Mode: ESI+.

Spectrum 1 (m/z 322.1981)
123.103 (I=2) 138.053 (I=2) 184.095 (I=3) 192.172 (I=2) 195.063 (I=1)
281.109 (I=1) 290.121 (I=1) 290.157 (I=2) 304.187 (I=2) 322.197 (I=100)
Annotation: Composition C18H28NO4+; not identified further. tR 113 s.
Fragment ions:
138.053 = C7H8NO2+
184.095 = C9H14NO3+
192.172 = C13H22N+
195.063 = C10H11O4+
304.187 = C18H26NO3+ (loss of H2O)
322.197 = C18H28NO4+ precursor

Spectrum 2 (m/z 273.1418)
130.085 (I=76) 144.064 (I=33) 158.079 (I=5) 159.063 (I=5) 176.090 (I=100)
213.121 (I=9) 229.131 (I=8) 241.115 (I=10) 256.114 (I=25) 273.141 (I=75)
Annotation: Ion C12H21N2O5+, likely [M+H]+ of C12H20N2O5; structure open. tR 117 s.
Fragment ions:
130.085 = C6H12NO2+
144.064 = C6H10NO3+
158.079 = C7H12NO3+
159.063 = C7H11O4+
176.090 = C7H14NO4+ (loss of C5H7NO)
213.121 = C10H17N2O3+ (loss of C2H4O2)
241.115 = C11H17N2O4+ (loss of CH4O)
256.114 = C12H18NO5+ (loss of NH3)
273.141 = C12H21N2O5+ precursor

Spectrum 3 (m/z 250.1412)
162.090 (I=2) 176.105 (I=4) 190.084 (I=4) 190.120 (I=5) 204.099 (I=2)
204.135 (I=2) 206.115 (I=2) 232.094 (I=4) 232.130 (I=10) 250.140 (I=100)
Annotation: Composition C14H20NO3+; not identified further. tR 114 s.
Fragment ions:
162.090 = C10H12NO+ (loss of C4H8O2)
176.105 = C11H14NO+ (loss of C3H6O2)
190.084 = C11H12NO2+ (loss of C3H8O)
190.120 = C12H16NO+ (loss of C2H4O2)
204.099 = C12H14NO2+ (loss of C2H6O)
204.135 = C13H18NO+ (loss of CH2O2)
206.115 = C12H16NO2+ (loss of C2H4O)
232.130 = C14H18NO2+ (loss of H2O)
250.140 = C14H20NO3+ precursor

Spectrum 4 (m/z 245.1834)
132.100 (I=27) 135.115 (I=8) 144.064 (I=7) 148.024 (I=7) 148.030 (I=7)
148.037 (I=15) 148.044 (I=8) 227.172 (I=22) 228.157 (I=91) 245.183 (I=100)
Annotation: Composition C12H25N2O3+; not identified further. tR 113 s.
Fragment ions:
132.100 = C6H14NO2+
135.115 = C10H15+
144.064 = C6H10NO3+
227.172 = C12H23N2O2+ (loss of H2O)
228.157 = C12H22NO3+ (loss of NH3)
245.183 = C12H25N2O3+ precursor

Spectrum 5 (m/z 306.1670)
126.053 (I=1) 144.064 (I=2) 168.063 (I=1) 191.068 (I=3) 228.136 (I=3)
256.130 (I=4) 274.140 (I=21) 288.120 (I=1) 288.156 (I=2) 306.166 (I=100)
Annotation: Ion C17H24NO4+, likely [M+H]+ of C17H23NO4; structure open. tR 112 s.
Candidates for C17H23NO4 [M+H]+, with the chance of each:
COC1CC=C2CCN3CCCC4(O)COC(=O)C=C4C23C1: 0.41
COC1CC=C2CCN3CCCC4(CO)OC(=O)C=C4C23C1: 0.04
none of these: 0.55
Fragment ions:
126.053 = C6H8NO2+
144.064 = C6H10NO3+
168.063 = C8H10NO3+
191.068 = C11H11O3+
228.136 = C15H18NO+ (loss of C2H6O3)
256.130 = C16H18NO2+ (loss of CH6O2)
274.140 = C16H20NO3+ (loss of CH4O)
288.156 = C17H22NO3+ (loss of H2O)
306.166 = C17H24NO4+ precursor

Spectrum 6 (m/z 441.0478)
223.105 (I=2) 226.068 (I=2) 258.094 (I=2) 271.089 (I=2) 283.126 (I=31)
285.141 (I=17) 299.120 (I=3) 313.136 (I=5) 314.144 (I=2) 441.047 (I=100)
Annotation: Not annotated. tR 126 s.

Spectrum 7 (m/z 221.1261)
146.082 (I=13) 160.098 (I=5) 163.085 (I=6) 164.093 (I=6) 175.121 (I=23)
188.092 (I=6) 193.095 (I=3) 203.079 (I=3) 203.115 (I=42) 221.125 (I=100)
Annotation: Ion C12H17N2O2+, likely [M+H]+ of C12H16N2O2; structure open. tR 115 s.
Fragment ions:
146.082 = C9H10N2+•
160.098 = C10H12N2+•
163.085 = C9H11N2O+ (loss of C3H6O)
164.093 = C9H12N2O+•
175.121 = C11H15N2+ (loss of CH2O2)
188.092 = C11H12N2O+•
193.095 = C10H13N2O2+ (loss of C2H4)
203.115 = C12H15N2O+ (loss of H2O)
221.125 = C12H17N2O2+ precursor

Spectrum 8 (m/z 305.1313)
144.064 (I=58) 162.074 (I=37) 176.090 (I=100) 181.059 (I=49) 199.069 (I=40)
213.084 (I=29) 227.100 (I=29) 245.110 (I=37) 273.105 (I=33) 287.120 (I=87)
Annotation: Ion C12H21N2O7+, likely [M+H]+ of C12H20N2O7; structure open. Likely class: Carboxylic acids and derivatives. tR 125 s.
Fragment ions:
144.064 = C6H10NO3+
162.074 = C6H12NO4+
176.090 = C7H14NO4+
199.069 = C8H11N2O4+
213.084 = C9H13N2O4+ (loss of C3H8O3)
227.100 = C10H15N2O4+ (loss of C2H6O3)
245.110 = C10H17N2O5+ (loss of C2H4O2)
273.105 = C11H17N2O6+ (loss of CH4O)
287.120 = C12H19N2O6+ (loss of H2O)

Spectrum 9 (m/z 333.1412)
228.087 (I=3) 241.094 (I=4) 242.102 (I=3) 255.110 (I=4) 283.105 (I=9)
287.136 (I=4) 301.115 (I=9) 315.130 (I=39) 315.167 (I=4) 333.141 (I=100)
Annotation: Ion C17H21N2O5+, likely [M+H]+ of C17H20N2O5; structure open. tR 128 s.
Fragment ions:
241.094 = C14H13N2O2+ (loss of C3H8O3)
255.110 = C15H15N2O2+ (loss of C2H6O3)
283.105 = C16H15N2O3+ (loss of CH6O2)
287.136 = C16H19N2O3+ (loss of CH2O2)
301.115 = C16H17N2O4+ (loss of CH4O)
315.130 = C17H19N2O4+ (loss of H2O)
333.141 = C17H21N2O5+ precursor

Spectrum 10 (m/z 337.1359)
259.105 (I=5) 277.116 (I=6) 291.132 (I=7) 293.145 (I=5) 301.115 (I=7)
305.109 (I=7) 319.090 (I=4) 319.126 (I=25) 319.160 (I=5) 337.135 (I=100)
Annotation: Best ion formula, uncertain: C16H21N2O6+. tR 112 s.
Fragment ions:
259.105 = C14H15N2O3+ (loss of C2H6O3)
277.116 = C14H17N2O4+ (loss of C2H4O2)
293.145 = C15H21N2O4+ (loss of CO2)
301.115 = C16H17N2O4+ (loss of 2 H2O)
305.109 = C15H17N2O5+ (loss of CH4O)
319.126 = C16H19N2O5+ (loss of H2O)
337.135 = C16H21N2O6+ precursor

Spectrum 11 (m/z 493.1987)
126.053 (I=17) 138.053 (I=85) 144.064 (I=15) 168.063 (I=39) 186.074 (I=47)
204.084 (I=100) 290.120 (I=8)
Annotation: Ion C20H33N2O12+, likely [M+H]+ of C20H32N2O12; structure open. Likely class: Organooxygen compounds. tR 125 s.
Fragment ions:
126.053 = C6H8NO2+
138.053 = C7H8NO2+
144.064 = C6H10NO3+
168.063 = C8H10NO3+
186.074 = C8H12NO4+
204.084 = C8H14NO5+
290.120 = C12H20NO7+

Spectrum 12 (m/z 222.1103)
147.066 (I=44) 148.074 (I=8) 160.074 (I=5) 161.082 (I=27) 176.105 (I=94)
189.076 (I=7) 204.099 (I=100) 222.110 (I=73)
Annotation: Ion C12H16NO3+, likely [M+H]+ of C12H15NO3; structure open. tR 120 s.
Fragment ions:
147.066 = C9H9NO+•
148.074 = C9H10NO+ (loss of C3H6O2)
160.074 = C10H10NO+ (loss of C2H6O2)
161.082 = C10H11NO+•
176.105 = C11H14NO+ (loss of CH2O2)
204.099 = C12H14NO2+ (loss of H2O)
222.110 = C12H16NO3+ precursor

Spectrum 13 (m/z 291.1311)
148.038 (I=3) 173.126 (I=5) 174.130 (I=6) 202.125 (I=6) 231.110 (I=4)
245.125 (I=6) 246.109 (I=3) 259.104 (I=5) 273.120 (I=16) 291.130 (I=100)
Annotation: Composition C15H19N2O4+; not identified further. tR 124 s.
Fragment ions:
148.038 = C8H6NO2+
231.110 = C13H15N2O2+ (loss of C2H4O2)
245.125 = C14H17N2O2+ (loss of CH2O2)
246.109 = C14H16NO3+ (loss of CH3NO)
259.104 = C14H15N2O3+ (loss of CH4O)
273.120 = C15H17N2O3+ (loss of H2O)
291.130 = C15H19N2O4+ precursor

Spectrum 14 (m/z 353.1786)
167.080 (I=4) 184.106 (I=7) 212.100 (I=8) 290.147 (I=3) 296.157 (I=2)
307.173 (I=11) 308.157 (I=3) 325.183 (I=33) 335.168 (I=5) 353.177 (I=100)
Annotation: Composition C16H25N4O5+; not identified further. tR 124 s.
Fragment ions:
167.080 = C8H11N2O2+
184.106 = C8H14N3O2+
212.100 = C9H14N3O3+
290.147 = C15H20N3O3+ (loss of CH5NO2)
296.157 = C14H22N3O4+ (loss of C2H3NO)
307.173 = C15H23N4O3+ (loss of CH2O2)
308.157 = C15H22N3O4+ (loss of CH3NO)
325.183 = C15H25N4O4+ (loss of CO)
335.168 = C16H23N4O4+ (loss of H2O)
353.177 = C16H25N4O5+ precursor

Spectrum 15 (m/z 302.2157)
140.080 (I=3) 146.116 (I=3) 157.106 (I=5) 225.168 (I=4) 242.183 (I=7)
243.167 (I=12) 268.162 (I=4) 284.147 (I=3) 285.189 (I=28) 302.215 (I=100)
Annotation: Ion C13H28N5O3+, likely [M+H]+ of C13H27N5O3; structure open. Likely class: Carboxylic acids and derivatives. tR 121 s.
Fragment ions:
140.080 = C6H10N3O+
146.116 = C7H16NO2+
157.106 = C6H13N4O+
225.168 = C11H21N4O+ (loss of C2H7NO2)
242.183 = C12H24N3O2+ (loss of CH4N2O)
243.167 = C12H23N2O3+ (loss of CH5N3)
285.189 = C13H25N4O3+ (loss of NH3)
302.215 = C13H28N5O3+ precursor

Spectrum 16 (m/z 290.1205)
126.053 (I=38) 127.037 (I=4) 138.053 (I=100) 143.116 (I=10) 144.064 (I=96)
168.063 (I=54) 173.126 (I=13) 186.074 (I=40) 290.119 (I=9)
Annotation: Composition C12H20NO7+; not identified further. Likely class: Organooxygen compounds. tR 130 s.
Fragment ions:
126.053 = C6H8NO2+
127.037 = C6H7O3+
138.053 = C7H8NO2+
144.064 = C6H10NO3+
168.063 = C8H10NO3+
186.074 = C8H12NO4+
290.119 = C12H20NO7+ precursor

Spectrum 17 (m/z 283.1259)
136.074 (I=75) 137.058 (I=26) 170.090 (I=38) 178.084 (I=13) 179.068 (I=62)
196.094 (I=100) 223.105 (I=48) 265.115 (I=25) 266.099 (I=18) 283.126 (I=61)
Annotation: Composition C13H19N2O5+; not identified further. Likely class: Carboxylic acids and derivatives. tR 129 s.
Fragment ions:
136.074 = C8H10NO+
137.058 = C8H9O2+
178.084 = C10H12NO2+
179.068 = C10H11O3+
196.094 = C10H14NO3+ (loss of C3H5NO2)
223.105 = C11H15N2O3+ (loss of C2H4O2)
265.115 = C13H17N2O4+ (loss of H2O)
266.099 = C13H16NO5+ (loss of NH3)
283.126 = C13H19N2O5+ precursor

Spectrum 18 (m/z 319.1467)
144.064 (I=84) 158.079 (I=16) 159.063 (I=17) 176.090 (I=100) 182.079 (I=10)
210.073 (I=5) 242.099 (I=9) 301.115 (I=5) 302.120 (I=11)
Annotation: Ion C13H23N2O7+, likely [M+H]+ of C13H22N2O7; structure open. Likely class: Carboxylic acids and derivatives. tR 129 s.
Candidates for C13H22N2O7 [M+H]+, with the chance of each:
COC(=O)CCC(NC(=O)CCC(N)C(=O)OC)C(=O)OC: 0.47
none of these: 0.53
Fragment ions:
144.064 = C6H10NO3+
158.079 = C7H12NO3+
159.063 = C7H11O4+
176.090 = C7H14NO4+
182.079 = C9H12NO3+
210.073 = C10H12NO4+
242.099 = C11H16NO5+ (loss of C2H7NO2)
302.120 = C13H20NO7+ (loss of NH3)

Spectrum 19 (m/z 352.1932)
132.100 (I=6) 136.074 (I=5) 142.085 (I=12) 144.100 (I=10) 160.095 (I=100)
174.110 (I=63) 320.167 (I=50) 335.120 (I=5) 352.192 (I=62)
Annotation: Best ion formula, uncertain: C15H30NO8+. tR 114 s.
Fragment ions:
132.100 = C6H14NO2+
136.074 = C8H10NO+
142.085 = C7H12NO2+
144.100 = C7H14NO2+
160.095 = C7H14NO3+
174.110 = C8H16NO3+
320.167 = C14H26NO7+ (loss of CH4O)
352.192 = C15H30NO8+ precursor

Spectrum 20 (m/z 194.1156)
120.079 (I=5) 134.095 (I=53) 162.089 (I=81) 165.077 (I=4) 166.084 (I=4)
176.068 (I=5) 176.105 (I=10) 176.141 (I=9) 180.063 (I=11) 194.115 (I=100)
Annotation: Composition C11H16NO2+; not identified further. tR 124 s.
Fragment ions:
120.079 = C8H10N+ (loss of C3H6O2)
134.095 = C9H12N+ (loss of C2H4O2)
162.089 = C10H12NO+ (loss of CH4O)
166.084 = C9H12NO2+ (loss of C2H4)
176.105 = C11H14NO+ (loss of H2O)
194.115 = C11H16NO2+ precursor

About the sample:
Listed for the study as a whole: Synechococcus, environmental samples
Mass spectrometer: Orbitrap Fusion
Study design: Interlaboratory comparison of LC-MS analysis of marine dissolved organic matter and algal extracts. Samples include an algal extract, a marine DOM sample and dilutions of the algal extract in the marine DOM matrix, measured in positive mode.
Preparation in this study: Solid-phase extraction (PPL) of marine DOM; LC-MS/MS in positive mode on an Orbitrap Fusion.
Sample: method: positive mode MS2, Orbitrap Fusion; material: algal extract diluted in marine DOM
Study: DOM Interlab-LCMS 2021 - lab20
Keywords: DOM, Inter-Lab study
